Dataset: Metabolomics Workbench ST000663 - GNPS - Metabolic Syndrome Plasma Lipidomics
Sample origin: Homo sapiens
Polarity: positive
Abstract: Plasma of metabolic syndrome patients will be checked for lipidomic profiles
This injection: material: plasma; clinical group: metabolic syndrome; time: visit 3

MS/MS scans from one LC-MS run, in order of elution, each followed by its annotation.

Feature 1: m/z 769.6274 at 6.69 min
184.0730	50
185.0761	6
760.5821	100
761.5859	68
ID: Unknown.

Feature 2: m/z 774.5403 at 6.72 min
184.0723	5	C5H15NO4P+
292.2968	1
385.2726	44
390.2758	17	C20H41NO4P+
508.2821	3	C27H43NO6P+
633.5202	9
756.5157	1
760.5816	5
761.5829	2
769.5823	1
770.5978	4
772.0457	1
774.5419	100	C45H77NO7P+ (precursor)
ID: Composition C45H77NO7P+; not identified further. Class: Glycerophospholipids.

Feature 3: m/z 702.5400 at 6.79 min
57.0766	1
71.0875	1
99.1191	1
337.2713	10	C21H37O3+
338.2751	17
339.2813	11
355.0745	11
364.2498	6	C21H34NO4+
365.2641	5
366.2620	2
371.1044	6
429.0880	7
445.1111	2
561.5217	56	C37H69O3+
561.5688	2
702.5394	100	C39H77NO7P+ (precursor)
ID: Likely formula C39H76NO7P ([M+H]+, ion C39H77NO7P+). Class: Glycerophospholipids.

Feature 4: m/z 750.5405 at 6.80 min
203.1799	2	C15H23+
269.2263	1
292.2995	2	C20H38N+
305.2858	1
361.2745	45	C23H37O3+
364.2616	4
387.2896	11	C25H39O3+
390.2764	26
464.3128	1
484.2828	4	C25H43NO6P+
510.2977	1
609.5212	20
732.5302	2	C43H75NO6P+
750.5421	100	C43H77NO7P+ (precursor)
ID: Likely formula C43H76NO7P ([M+H]+, ion C43H77NO7P+). Class: Glycerophospholipids.

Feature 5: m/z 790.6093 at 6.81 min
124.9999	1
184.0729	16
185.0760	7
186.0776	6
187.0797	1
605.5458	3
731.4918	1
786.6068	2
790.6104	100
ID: No confident match or formula.
